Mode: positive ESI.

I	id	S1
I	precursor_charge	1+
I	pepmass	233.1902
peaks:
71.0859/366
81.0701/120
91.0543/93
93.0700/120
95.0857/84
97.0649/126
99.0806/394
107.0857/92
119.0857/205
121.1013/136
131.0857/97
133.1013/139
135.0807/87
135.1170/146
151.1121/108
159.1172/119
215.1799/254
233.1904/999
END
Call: Composition C16H25O+; not identified further. Eluted at 6.1 min.
Peak formulas, by exact mass: 71.0859 C5H11+ loss of C11H14O | 81.0701 C6H9+ loss of C10H16O | 91.0543 C7H7+ loss of C9H18O | 93.0700 C7H9+ loss of C9H16O | 95.0857 C7H11+ loss of C9H14O | 97.0649 C6H9O+ loss of C10H16 | 99.0806 C6H11O+ loss of C10H14 | 107.0857 C8H11+ loss of C8H14O | 119.0857 C9H11+ loss of C7H14O | 121.1013 C9H13+ loss of C7H12O | 131.0857 C10H11+ loss of C6H14O | 133.1013 C10H13+ loss of C6H12O | 135.0807 C9H11O+ loss of C7H14 | 135.1170 C10H15+ loss of C6H10O | 151.1121 C10H15O+ loss of C6H10 | 159.1172 C12H15+ loss of C4H10O | 215.1799 C16H23+ loss of H2O | 233.1904 precursor

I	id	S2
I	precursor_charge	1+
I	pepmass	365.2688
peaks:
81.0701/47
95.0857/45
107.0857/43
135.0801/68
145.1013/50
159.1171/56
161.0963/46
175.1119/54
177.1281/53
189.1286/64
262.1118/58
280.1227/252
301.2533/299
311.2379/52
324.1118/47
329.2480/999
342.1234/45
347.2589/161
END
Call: Ion C22H37O4+, likely [M+H]+ of C22H36O4; structure open. Eluted at 5.8 min.
Peak formulas, by exact mass: 81.0701 C6H9+ | 95.0857 C7H11+ | 107.0857 C8H11+ | 135.0801 C9H11O+ | 145.1013 C11H13+ | 159.1171 C12H15+ | 161.0963 C11H13O+ | 175.1119 C12H15O+ loss of C10H22O3 | 177.1281 C12H17O+ loss of C10H20O3 | 189.1286 C13H17O+ loss of C9H20O3 | 301.2533 C21H33O+ loss of CH2O2 + H2O | 311.2379 C22H31O+ loss of 3 H2O | 329.2480 C22H33O2+ loss of 2 H2O | 347.2589 C22H35O3+ loss of H2O
Candidates for C22H36O4 [M+H]+, with the chance of each: 16,16-dimethyl Prostaglandin A1, CCCCC(C)(C)C(O)C=CC1C=CC(=O)C1CCCCCCC(=O)O 0.30 | other 0.70

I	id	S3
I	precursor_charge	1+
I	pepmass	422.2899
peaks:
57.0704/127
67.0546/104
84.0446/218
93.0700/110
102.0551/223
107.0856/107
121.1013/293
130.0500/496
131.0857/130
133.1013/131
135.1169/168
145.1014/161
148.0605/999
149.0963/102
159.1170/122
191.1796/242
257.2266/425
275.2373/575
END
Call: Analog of FA 16:3 amide of glutamic acid; mass difference +42.0470, +C3H6. 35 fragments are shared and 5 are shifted. That gives C24H39NO5 ([M+H]+). Most simply C3H6 more (longer chain), position undetermined. Eluted at 5.9 min.
Peak formulas, by exact mass: 57.0704 C4H9+ | 67.0546 C5H7+ | 84.0446 C4H6NO+ | 93.0700 C7H9+ | 102.0551 C4H8NO2+ | 107.0856 C8H11+ | 121.1013 C9H13+ | 130.0500 C5H8NO3+ | 131.0857 C10H11+ | 133.1013 C10H13+ | 135.1169 C10H15+ | 145.1014 C11H13+ | 148.0605 C5H10NO4+ | 149.0963 C10H13O+ | 159.1170 C12H15+ | 191.1796 C14H23+ | 257.2266 C19H29+ loss of C5H11NO5 | 275.2373 C19H31O+ loss of C5H9NO4

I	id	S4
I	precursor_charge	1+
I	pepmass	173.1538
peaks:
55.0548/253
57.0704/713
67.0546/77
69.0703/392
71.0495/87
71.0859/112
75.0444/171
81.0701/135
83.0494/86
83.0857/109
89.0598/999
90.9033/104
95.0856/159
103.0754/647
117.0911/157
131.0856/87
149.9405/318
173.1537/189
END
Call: Composition C10H21O2+; not identified further. Likely class: Fatty Acyls. Eluted at 5.9 min.
Peak formulas, by exact mass: 55.0548 C4H7+ loss of C6H14O2 | 57.0704 C4H9+ loss of C6H12O2 | 67.0546 C5H7+ loss of C5H14O2 | 69.0703 C5H9+ loss of C5H12O2 | 71.0495 C4H7O+ loss of C6H14O | 71.0859 C5H11+ loss of C5H10O2 | 75.0444 C3H7O2+ loss of C7H14 | 81.0701 C6H9+ loss of C4H12O2 | 83.0494 C5H7O+ loss of C5H14O | 83.0857 C6H11+ loss of C4H10O2 | 95.0856 C7H11+ loss of C3H10O2 | 103.0754 C5H11O2+ loss of C5H10 | 117.0911 C6H13O2+ loss of C4H8 | 173.1537 precursor

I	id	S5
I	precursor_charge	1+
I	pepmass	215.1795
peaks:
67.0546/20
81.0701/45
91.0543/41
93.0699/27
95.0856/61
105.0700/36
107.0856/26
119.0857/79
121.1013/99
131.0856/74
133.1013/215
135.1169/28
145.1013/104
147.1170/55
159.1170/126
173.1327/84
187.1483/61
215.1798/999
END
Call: Composition C16H23+; not identified further. Eluted at 5.9 min.
Peak formulas, by exact mass: 67.0546 C5H7+ loss of C11H16 | 81.0701 C6H9+ loss of C10H14 | 91.0543 C7H7+ loss of C9H16 | 93.0699 C7H9+ loss of C9H14 | 95.0856 C7H11+ loss of C9H12 | 105.0700 C8H9+ loss of C8H14 | 107.0856 C8H11+ loss of C8H12 | 119.0857 C9H11+ loss of C7H12 | 121.1013 C9H13+ loss of C7H10 | 131.0856 C10H11+ loss of C6H12 | 133.1013 C10H13+ loss of C6H10 | 135.1169 C10H15+ loss of C6H8 | 145.1013 C11H13+ loss of C5H10 | 147.1170 C11H15+ loss of C5H8 | 159.1170 C12H15+ loss of C4H8 | 173.1327 C13H17+ loss of C3H6 | 187.1483 C14H19+ loss of C2H4 | 215.1798 precursor

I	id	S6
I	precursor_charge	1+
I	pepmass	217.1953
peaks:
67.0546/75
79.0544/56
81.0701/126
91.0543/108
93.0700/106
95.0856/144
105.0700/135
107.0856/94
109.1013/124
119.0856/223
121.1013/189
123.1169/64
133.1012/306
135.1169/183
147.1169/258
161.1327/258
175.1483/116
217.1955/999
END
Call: Composition C16H25+; not identified further. Eluted at 5.9 min.
Peak formulas, by exact mass: 67.0546 C5H7+ loss of C11H18 | 79.0544 C6H7+ loss of C10H18 | 81.0701 C6H9+ loss of C10H16 | 91.0543 C7H7+ loss of C9H18 | 93.0700 C7H9+ loss of C9H16 | 95.0856 C7H11+ loss of C9H14 | 105.0700 C8H9+ loss of C8H16 | 107.0856 C8H11+ loss of C8H14 | 109.1013 C8H13+ loss of C8H12 | 119.0856 C9H11+ loss of C7H14 | 121.1013 C9H13+ loss of C7H12 | 123.1169 C9H15+ loss of C7H10 | 133.1012 C10H13+ loss of C6H12 | 135.1169 C10H15+ loss of C6H10 | 147.1169 C11H15+ loss of C5H10 | 161.1327 C12H17+ loss of C4H8 | 175.1483 C13H19+ loss of C3H6 | 217.1955 precursor

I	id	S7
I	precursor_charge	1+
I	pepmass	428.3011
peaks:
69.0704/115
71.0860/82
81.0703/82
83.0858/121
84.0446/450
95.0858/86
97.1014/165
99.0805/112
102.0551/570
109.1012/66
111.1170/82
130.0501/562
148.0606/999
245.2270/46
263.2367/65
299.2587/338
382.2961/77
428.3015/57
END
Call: Ion C23H42NO6+, likely [M+H]+ of C23H41NO6; structure open. Eluted at 6.0 min.
Peak formulas, by exact mass: 69.0704 C5H9+ | 71.0860 C5H11+ | 81.0703 C6H9+ | 83.0858 C6H11+ | 84.0446 C4H6NO+ | 95.0858 C7H11+ | 97.1014 C7H13+ | 99.0805 C6H11O+ | 102.0551 C4H8NO2+ | 109.1012 C8H13+ | 111.1170 C8H15+ | 130.0501 C5H8NO3+ | 148.0606 C5H10NO4+ | 245.2270 C18H29+ loss of C5H13NO6 | 263.2367 C18H31O+ loss of C5H11NO5 | 299.2587 C18H35O3+ loss of C5H7NO3 | 382.2961 C22H40NO4+ loss of CH2O2 | 428.3015 precursor

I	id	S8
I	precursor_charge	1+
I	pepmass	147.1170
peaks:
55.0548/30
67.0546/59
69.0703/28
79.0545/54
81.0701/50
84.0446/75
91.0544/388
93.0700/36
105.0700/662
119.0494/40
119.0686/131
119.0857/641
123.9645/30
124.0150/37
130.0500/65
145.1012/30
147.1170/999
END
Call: Composition C11H15+; not identified further. Eluted at 5.7 min.
Peak formulas, by exact mass: 55.0548 C4H7+ loss of C7H8 | 67.0546 C5H7+ loss of C6H8 | 69.0703 C5H9+ loss of C6H6 | 79.0545 C6H7+ loss of C5H8 | 81.0701 C6H9+ loss of C5H6 | 91.0544 C7H7+ loss of C4H8 | 93.0700 C7H9+ loss of C4H6 | 105.0700 C8H9+ loss of C3H6 | 119.0857 C9H11+ loss of C2H4 | 147.1170 precursor

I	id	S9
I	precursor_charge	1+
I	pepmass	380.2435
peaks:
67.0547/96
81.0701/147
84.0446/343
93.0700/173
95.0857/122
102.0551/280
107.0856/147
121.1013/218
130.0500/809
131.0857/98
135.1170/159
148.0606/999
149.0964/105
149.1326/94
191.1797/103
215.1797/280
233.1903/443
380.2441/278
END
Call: FA 16:3 amide of glutamic acid, C21H33NO5, [M+H]+ (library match). Eluted at 6.0 min.
Peak formulas, by exact mass: 67.0547 C5H7+ | 81.0701 C6H9+ | 84.0446 C4H6NO+ | 93.0700 C7H9+ | 95.0857 C7H11+ | 102.0551 C4H8NO2+ | 107.0856 C8H11+ | 121.1013 C9H13+ | 130.0500 C5H8NO3+ | 131.0857 C10H11+ | 135.1170 C10H15+ | 148.0606 C5H10NO4+ | 149.0964 C10H13O+ | 149.1326 C11H17+ | 191.1797 C14H23+ loss of C7H11NO5 | 215.1797 C16H23+ loss of C5H11NO5 | 233.1903 C16H25O+ loss of C5H9NO4 | 380.2441 precursor

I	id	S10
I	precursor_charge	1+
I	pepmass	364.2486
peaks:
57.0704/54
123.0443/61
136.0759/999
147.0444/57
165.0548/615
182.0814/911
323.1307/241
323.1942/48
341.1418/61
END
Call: Putatively N-Dodecanoyl-L-Tyrosine (C21H33NO4, [M+H]+): CCCCCCCCCCCC(=O)NC(Cc1ccc(O)cc1)C(=O)O Chain isomers are possible. Eluted at 6.0 min.
Peak formulas, by exact mass: 57.0704 C4H9+ | 123.0443 C7H7O2+ | 136.0759 C8H10NO+ | 147.0444 C9H7O2+ | 165.0548 C9H9O3+ loss of C12H25NO | 182.0814 C9H12NO3+ loss of C12H22O

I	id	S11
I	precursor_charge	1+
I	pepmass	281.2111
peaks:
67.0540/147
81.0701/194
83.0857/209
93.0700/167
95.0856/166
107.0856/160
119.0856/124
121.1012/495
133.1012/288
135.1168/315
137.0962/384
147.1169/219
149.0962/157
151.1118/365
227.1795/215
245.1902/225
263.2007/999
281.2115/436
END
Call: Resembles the [M+H-2H2O]+ spectrum of FA 18:2;O3 (m/z 293.2111); the precursor differs by -C. (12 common, 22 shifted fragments) Ion formula C17H29O3+. The formula is firmer than the structure. Eluted at 5.9 min.
Peak formulas, by exact mass: 67.0540 C5H7+ | 81.0701 C6H9+ | 83.0857 C6H11+ loss of C11H18O3 | 93.0700 C7H9+ loss of C10H20O3 | 95.0856 C7H11+ loss of C10H18O3 | 107.0856 C8H11+ loss of C9H18O3 | 119.0856 C9H11+ loss of C8H18O3 | 121.1012 C9H13+ loss of C8H16O3 | 133.1012 C10H13+ loss of C7H16O3 | 135.1168 C10H15+ loss of C7H14O3 | 137.0962 C9H13O+ loss of C8H16O2 | 147.1169 C11H15+ loss of C6H14O3 | 149.0962 C10H13O+ loss of C7H16O2 | 151.1118 C10H15O+ loss of C7H14O2 | 227.1795 C17H23+ loss of 3 H2O | 245.1902 C17H25O+ loss of 2 H2O | 263.2007 C17H27O2+ loss of H2O | 281.2115 precursor

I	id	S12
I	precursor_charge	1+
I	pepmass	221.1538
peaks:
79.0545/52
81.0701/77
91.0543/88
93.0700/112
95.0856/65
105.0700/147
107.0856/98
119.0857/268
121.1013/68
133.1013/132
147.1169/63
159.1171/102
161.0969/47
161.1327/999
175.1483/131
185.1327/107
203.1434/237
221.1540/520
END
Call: Ion C14H21O2+, likely [M+H]+ of C14H20O2; structure open. Eluted at 6.0 min.
Peak formulas, by exact mass: 79.0545 C6H7+ loss of C8H14O2 | 81.0701 C6H9+ loss of C8H12O2 | 91.0543 C7H7+ loss of C7H14O2 | 93.0700 C7H9+ loss of C7H12O2 | 95.0856 C7H11+ loss of C7H10O2 | 105.0700 C8H9+ loss of C6H12O2 | 107.0856 C8H11+ loss of C6H10O2 | 119.0857 C9H11+ loss of C5H10O2 | 121.1013 C9H13+ loss of C5H8O2 | 133.1013 C10H13+ loss of C4H8O2 | 147.1169 C11H15+ loss of C3H6O2 | 159.1171 C12H15+ loss of C2H6O2 | 161.0969 C11H13O+ loss of C3H8O | 161.1327 C12H17+ loss of C2H4O2 | 175.1483 C13H19+ loss of CH2O2 | 185.1327 C14H17+ loss of 2 H2O | 203.1434 C14H19O+ loss of H2O | 221.1540 precursor

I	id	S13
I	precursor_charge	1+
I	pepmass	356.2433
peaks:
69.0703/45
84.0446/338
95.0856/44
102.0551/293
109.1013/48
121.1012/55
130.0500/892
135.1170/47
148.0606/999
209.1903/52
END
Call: Composition C19H34NO5+; not identified further. Eluted at 5.8 min.
Peak formulas, by exact mass: 69.0703 C5H9+ | 84.0446 C4H6NO+ | 95.0856 C7H11+ | 102.0551 C4H8NO2+ | 109.1013 C8H13+ | 121.1012 C9H13+ | 130.0500 C5H8NO3+ | 135.1170 C10H15+ | 148.0606 C5H10NO4+ | 209.1903 C14H25O+ loss of C5H9NO4

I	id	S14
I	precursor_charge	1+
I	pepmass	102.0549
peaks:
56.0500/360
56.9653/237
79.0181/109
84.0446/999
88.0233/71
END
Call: Ion C4H8NO2+, likely [M+H]+ of C4H7NO2; structure open. Eluted at 5.8 min.
Peak formulas, by exact mass: 56.0500 C3H6N+ loss of CH2O2 | 84.0446 C4H6NO+ loss of H2O
Candidates, with the chance of each: 3-iminobutanoic acid, CC(=N)CC(=O)O as [M+H]+ 0.06 | .gamma.-Amino-.beta.-hydroxybutyric acid, NCC(O)CC(=O)O as [M+H-H2O]+ 0.05 | O=C1CC(O)CN1 as [M+H]+ 0.04 | other 0.85

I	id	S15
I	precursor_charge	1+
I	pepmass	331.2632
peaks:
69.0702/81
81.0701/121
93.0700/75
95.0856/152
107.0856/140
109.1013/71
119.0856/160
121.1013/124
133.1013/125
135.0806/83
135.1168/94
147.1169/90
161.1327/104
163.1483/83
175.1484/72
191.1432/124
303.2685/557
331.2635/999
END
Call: Composition C22H35O2+; not identified further. Eluted at 5.9 min.
Peak formulas, by exact mass: 69.0702 C5H9+ | 81.0701 C6H9+ | 93.0700 C7H9+ | 95.0856 C7H11+ | 107.0856 C8H11+ | 109.1013 C8H13+ | 119.0856 C9H11+ | 121.1013 C9H13+ | 133.1013 C10H13+ loss of C12H22O2 | 135.0806 C9H11O+ loss of C13H24O | 135.1168 C10H15+ loss of C12H20O2 | 147.1169 C11H15+ loss of C11H20O2 | 161.1327 C12H17+ loss of C10H18O2 | 163.1483 C12H19+ loss of C10H16O2 | 175.1484 C13H19+ loss of C9H16O2 | 191.1432 C13H19O+ loss of C9H16O | 303.2685 C21H35O+ loss of CO | 331.2635 precursor

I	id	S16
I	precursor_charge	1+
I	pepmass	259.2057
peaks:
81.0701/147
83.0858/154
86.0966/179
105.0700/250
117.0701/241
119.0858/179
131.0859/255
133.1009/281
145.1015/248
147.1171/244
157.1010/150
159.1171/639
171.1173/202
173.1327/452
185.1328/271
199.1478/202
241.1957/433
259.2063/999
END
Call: Precursor ion composition C18H27O+; no structure assigned. Eluted at 6.0 min.
Peak formulas, by exact mass: 81.0701 C6H9+ loss of C12H18O | 83.0858 C6H11+ loss of C12H16O | 105.0700 C8H9+ loss of C10H18O | 117.0701 C9H9+ loss of C9H18O | 119.0858 C9H11+ loss of C9H16O | 131.0859 C10H11+ loss of C8H16O | 133.1009 C10H13+ loss of C8H14O | 145.1015 C11H13+ loss of C7H14O | 147.1171 C11H15+ loss of C7H12O | 157.1010 C12H13+ loss of C6H14O | 159.1171 C12H15+ loss of C6H12O | 171.1173 C13H15+ loss of C5H12O | 173.1327 C13H17+ loss of C5H10O | 185.1328 C14H17+ loss of C4H10O | 199.1478 C15H19+ loss of C3H8O | 241.1957 C18H25+ loss of H2O | 259.2063 precursor

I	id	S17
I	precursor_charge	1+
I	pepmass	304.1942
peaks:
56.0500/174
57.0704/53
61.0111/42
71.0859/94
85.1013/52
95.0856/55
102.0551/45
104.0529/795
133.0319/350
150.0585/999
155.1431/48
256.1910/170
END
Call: Level 2: C15H29NO3S | [M+H]+ | CCCCCCCCCC(=O)NC(CCSC)C(=O)O. Eluted at 5.7 min.
Peak formulas, by exact mass: 56.0500 C3H6N+ | 57.0704 C4H9+ (piece *CCCC) | 61.0111 C2H5S+ | 71.0859 C5H11+ (piece *CCCCC) | 85.1013 C6H13+ (piece *CCCCCC) | 95.0856 C7H11+ | 102.0551 C4H8NO2+ | 104.0529 C4H10NS+ | 133.0319 C5H9O2S+ (piece *C(CCSC)C(=O)O) | 150.0585 C5H12NO2S+ (piece *NC(CCSC)C(=O)O) | 155.1431 C10H19O+ (piece *C(=O)CCCCCCCCC) | 256.1910 C14H26NO3+ loss of CH4S

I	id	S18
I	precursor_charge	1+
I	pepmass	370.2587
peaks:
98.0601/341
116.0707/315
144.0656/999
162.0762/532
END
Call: Ion C20H36NO5+, likely [M+H]+ of C20H35NO5; structure open. Likely class: Carboxylic acids and derivatives. Eluted at 5.9 min.
Peak formulas, by exact mass: 98.0601 C5H8NO+ | 116.0707 C5H10NO2+ | 144.0656 C6H10NO3+ | 162.0762 C6H12NO4+

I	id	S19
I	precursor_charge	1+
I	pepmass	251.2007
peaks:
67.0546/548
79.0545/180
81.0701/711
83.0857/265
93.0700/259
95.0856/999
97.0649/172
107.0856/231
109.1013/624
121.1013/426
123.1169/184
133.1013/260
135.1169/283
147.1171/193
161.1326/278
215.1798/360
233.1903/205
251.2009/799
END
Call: Composition C16H27O2+; not identified further. Eluted at 5.9 min.
Peak formulas, by exact mass: 67.0546 C5H7+ loss of C11H20O2 | 79.0545 C6H7+ loss of C10H20O2 | 81.0701 C6H9+ loss of C10H18O2 | 83.0857 C6H11+ loss of C10H16O2 | 93.0700 C7H9+ loss of C9H18O2 | 95.0856 C7H11+ loss of C9H16O2 | 97.0649 C6H9O+ loss of C10H18O | 107.0856 C8H11+ loss of C8H16O2 | 109.1013 C8H13+ loss of C8H14O2 | 121.1013 C9H13+ loss of C7H14O2 | 123.1169 C9H15+ loss of C7H12O2 | 133.1013 C10H13+ loss of C6H14O2 | 135.1169 C10H15+ loss of C6H12O2 | 147.1171 C11H15+ loss of C5H12O2 | 161.1326 C12H17+ loss of C4H10O2 | 215.1798 C16H23+ loss of 2 H2O | 233.1903 C16H25O+ loss of H2O | 251.2009 precursor

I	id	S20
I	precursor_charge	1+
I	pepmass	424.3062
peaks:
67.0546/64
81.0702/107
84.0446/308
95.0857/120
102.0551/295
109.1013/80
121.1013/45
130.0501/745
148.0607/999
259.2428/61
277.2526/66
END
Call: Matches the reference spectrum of FA 19:2 amide of glutamic acid: C24H41NO5, ion [M+H]+. The chain is known only by its carbons and double bonds. Eluted at 6.1 min.
Peak formulas, by exact mass: 67.0546 C5H7+ | 81.0702 C6H9+ | 84.0446 C4H6NO+ | 95.0857 C7H11+ | 102.0551 C4H8NO2+ | 109.1013 C8H13+ | 121.1013 C9H13+ | 130.0501 C5H8NO3+ | 148.0607 C5H10NO4+ | 259.2428 C19H31+ loss of C5H11NO5 | 277.2526 C19H33O+ loss of C5H9NO4

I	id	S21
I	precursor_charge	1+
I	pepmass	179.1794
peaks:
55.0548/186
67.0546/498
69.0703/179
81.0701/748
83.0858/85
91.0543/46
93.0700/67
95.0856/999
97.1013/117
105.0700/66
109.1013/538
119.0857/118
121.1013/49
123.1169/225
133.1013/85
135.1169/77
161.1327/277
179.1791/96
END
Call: Composition C13H23+; not identified further. Eluted at 5.8 min.
Peak formulas, by exact mass: 55.0548 C4H7+ loss of C9H16 | 67.0546 C5H7+ loss of C8H16 | 69.0703 C5H9+ loss of C8H14 | 81.0701 C6H9+ loss of C7H14 | 83.0858 C6H11+ loss of C7H12 | 93.0700 C7H9+ loss of C6H14 | 95.0856 C7H11+ loss of C6H12 | 97.1013 C7H13+ loss of C6H10 | 109.1013 C8H13+ loss of C5H10 | 121.1013 C9H13+ loss of C4H10 | 123.1169 C9H15+ loss of C4H8 | 135.1169 C10H15+ loss of C3H8 | 179.1791 precursor

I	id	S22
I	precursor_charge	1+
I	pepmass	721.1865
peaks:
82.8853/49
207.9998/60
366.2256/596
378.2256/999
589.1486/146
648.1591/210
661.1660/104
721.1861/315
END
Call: No confident match or formula. Eluted at 5.8 min.

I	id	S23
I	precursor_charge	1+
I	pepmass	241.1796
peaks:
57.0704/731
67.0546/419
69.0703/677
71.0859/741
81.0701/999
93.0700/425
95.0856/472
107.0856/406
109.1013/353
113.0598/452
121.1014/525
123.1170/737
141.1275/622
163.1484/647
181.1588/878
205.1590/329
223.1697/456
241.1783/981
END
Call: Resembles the [M+H-H2O]+ spectrum of 12-Hydroxy lauric acid (O=C(O)CCCCCCCCCCCO, m/z 199.1693); the precursor differs by +C2H2O. (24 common, 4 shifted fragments) Ion formula C14H25O3+. The formula is firmer than the structure. Eluted at 5.8 min.
Peak formulas, by exact mass: 57.0704 C4H9+ loss of C10H16O3 | 67.0546 C5H7+ loss of C9H18O3 | 69.0703 C5H9+ loss of C9H16O3 | 71.0859 C5H11+ loss of C9H14O3 | 81.0701 C6H9+ loss of C8H16O3 | 93.0700 C7H9+ loss of C7H16O3 | 95.0856 C7H11+ loss of C7H14O3 | 107.0856 C8H11+ loss of C6H14O3 | 109.1013 C8H13+ loss of C6H12O3 | 113.0598 C6H9O2+ loss of C8H16O | 121.1014 C9H13+ loss of C5H12O3 | 123.1170 C9H15+ loss of C5H10O3 | 141.1275 C9H17O+ loss of C5H8O2 | 163.1484 C12H19+ loss of C2H6O3 | 181.1588 C12H21O+ loss of C2H4O2 | 205.1590 C14H21O+ loss of 2 H2O | 223.1697 C14H23O2+ loss of H2O | 241.1783 precursor

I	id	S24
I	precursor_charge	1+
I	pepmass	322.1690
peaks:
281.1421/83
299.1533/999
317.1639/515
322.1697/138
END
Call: No confident match or formula. Eluted at 5.7 min.

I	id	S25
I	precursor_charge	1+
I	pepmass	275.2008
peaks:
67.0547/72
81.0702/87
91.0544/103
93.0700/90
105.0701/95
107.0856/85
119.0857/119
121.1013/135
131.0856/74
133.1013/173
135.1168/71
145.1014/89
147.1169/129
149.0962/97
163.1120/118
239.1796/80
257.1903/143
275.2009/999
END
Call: Lipid FA 18:4;O (C18H28O3, [M+H-H2O]+), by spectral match. The places of the oxygens and of any double bond are not determined. Eluted at 6.1 min.
Peak formulas, by exact mass: 67.0547 C5H7+ | 81.0702 C6H9+ loss of C12H18O2 | 91.0544 C7H7+ loss of C11H20O2 | 93.0700 C7H9+ loss of C11H18O2 | 105.0701 C8H9+ loss of C10H18O2 | 107.0856 C8H11+ loss of C10H16O2 | 119.0857 C9H11+ loss of C9H16O2 | 121.1013 C9H13+ loss of C9H14O2 | 131.0856 C10H11+ loss of C8H16O2 | 133.1013 C10H13+ loss of C8H14O2 | 135.1168 C10H15+ loss of C8H12O2 | 145.1014 C11H13+ loss of C7H14O2 | 147.1169 C11H15+ loss of C7H12O2 | 149.0962 C10H13O+ loss of C8H14O | 163.1120 C11H15O+ loss of C7H12O | 257.1903 C18H25O+ loss of H2O | 275.2009 precursor

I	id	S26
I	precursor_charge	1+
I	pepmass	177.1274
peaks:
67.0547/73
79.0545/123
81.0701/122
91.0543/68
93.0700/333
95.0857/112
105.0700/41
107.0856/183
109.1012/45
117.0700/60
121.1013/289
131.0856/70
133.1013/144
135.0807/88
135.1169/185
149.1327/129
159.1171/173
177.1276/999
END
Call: Composition C12H17O+; not identified further. Eluted at 5.8 min.
Peak formulas, by exact mass: 67.0547 C5H7+ loss of C7H10O | 79.0545 C6H7+ loss of C6H10O | 81.0701 C6H9+ loss of C6H8O | 91.0543 C7H7+ loss of C5H10O | 93.0700 C7H9+ loss of C5H8O | 95.0857 C7H11+ loss of C5H6O | 105.0700 C8H9+ loss of C4H8O | 107.0856 C8H11+ loss of C4H6O | 109.1012 C8H13+ loss of C4H4O | 117.0700 C9H9+ loss of C3H8O | 121.1013 C9H13+ loss of C3H4O | 131.0856 C10H11+ loss of C2H6O | 133.1013 C10H13+ loss of C2H4O | 135.0807 C9H11O+ loss of C3H6 | 135.1169 C10H15+ loss of C2H2O | 149.1327 C11H17+ loss of CO | 159.1171 C12H15+ loss of H2O | 177.1276 precursor

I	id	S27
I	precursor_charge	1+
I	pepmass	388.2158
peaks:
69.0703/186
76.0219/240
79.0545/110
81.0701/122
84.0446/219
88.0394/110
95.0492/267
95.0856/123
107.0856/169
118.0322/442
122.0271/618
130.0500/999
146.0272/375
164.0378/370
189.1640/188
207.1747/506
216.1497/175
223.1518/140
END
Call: Ion C19H34NO5S+, likely [M+H]+ of C19H33NO5S; structure open. Likely class: Carboxylic acids and derivatives. Eluted at 5.9 min.
Peak formulas, by exact mass: 69.0703 C5H9+ | 76.0219 C2H6NS+ | 79.0545 C6H7+ | 81.0701 C6H9+ | 84.0446 C4H6NO+ | 88.0394 C3H6NO2+ | 95.0492 C6H7O+ | 95.0856 C7H11+ | 107.0856 C8H11+ | 118.0322 C4H8NOS+ | 122.0271 C3H8NO2S+ | 130.0500 C5H8NO3+ | 146.0272 C5H8NO2S+ | 164.0378 C5H10NO3S+ | 189.1640 C14H21+ loss of C5H13NO5S | 207.1747 C14H23O+ loss of C5H11NO4S | 223.1518 C14H23S+ loss of C5H11NO5
Candidates for C19H33NO5S [M+H]+, with the chance of each: CCCCCCCCCC=CC(CC(=O)O)SCC(NC(C)=O)C(=O)O (in silico) 0.09 | CCCCCCCCCC1CC(SCC(NC(C)=O)C(=O)O)CC(=O)O1 (in silico) 0.03 | other 0.88

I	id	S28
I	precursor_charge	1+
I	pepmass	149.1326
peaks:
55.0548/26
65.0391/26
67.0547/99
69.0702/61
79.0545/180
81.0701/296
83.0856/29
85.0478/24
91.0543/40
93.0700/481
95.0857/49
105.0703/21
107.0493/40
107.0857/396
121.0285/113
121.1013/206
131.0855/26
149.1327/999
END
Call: Composition C11H17+; not identified further. Eluted at 6.1 min.
Peak formulas, by exact mass: 55.0548 C4H7+ loss of C7H10 | 65.0391 C5H5+ loss of C6H12 | 67.0547 C5H7+ loss of C6H10 | 69.0702 C5H9+ loss of C6H8 | 79.0545 C6H7+ loss of C5H10 | 81.0701 C6H9+ loss of C5H8 | 83.0856 C6H11+ loss of C5H6 | 91.0543 C7H7+ loss of C4H10 | 93.0700 C7H9+ loss of C4H8 | 95.0857 C7H11+ loss of C4H6 | 105.0703 C8H9+ loss of C3H8 | 107.0857 C8H11+ loss of C3H6 | 121.1013 C9H13+ loss of C2H4 | 149.1327 precursor

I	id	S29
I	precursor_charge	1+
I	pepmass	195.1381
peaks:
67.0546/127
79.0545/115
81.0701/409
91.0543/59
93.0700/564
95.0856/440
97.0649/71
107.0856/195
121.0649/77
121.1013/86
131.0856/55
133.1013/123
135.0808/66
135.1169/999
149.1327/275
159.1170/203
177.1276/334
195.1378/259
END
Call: Composition C12H19O2+; not identified further. Eluted at 5.7 min.
Peak formulas, by exact mass: 67.0546 C5H7+ loss of C7H12O2 | 79.0545 C6H7+ loss of C6H12O2 | 81.0701 C6H9+ loss of C6H10O2 | 91.0543 C7H7+ loss of C5H12O2 | 93.0700 C7H9+ loss of C5H10O2 | 95.0856 C7H11+ loss of C5H8O2 | 97.0649 C6H9O+ loss of C6H10O | 107.0856 C8H11+ loss of C4H8O2 | 121.0649 C8H9O+ loss of C4H10O | 121.1013 C9H13+ loss of C3H6O2 | 131.0856 C10H11+ loss of C2H8O2 | 133.1013 C10H13+ loss of C2H6O2 | 135.0808 C9H11O+ loss of C3H8O | 135.1169 C10H15+ loss of C2H4O2 | 149.1327 C11H17+ loss of CH2O2 | 159.1170 C12H15+ loss of 2 H2O | 177.1276 C12H17O+ loss of H2O | 195.1378 precursor

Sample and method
Source given for the study: Bacteria
Mass spectrometer: Q Exactive
Study design: Cheese-associated bacterial cultures were grown under different levels of iron limitation, with and without added iron, and extracted with methanol to look for siderophores. Cultures of two isolates and a CCA medium series are compared across dilution levels of the medium.
Sample metadata: strain: JB182
Data set: Cheese culture extracts 20190516
Tags: cheese, bacteria, siderophore
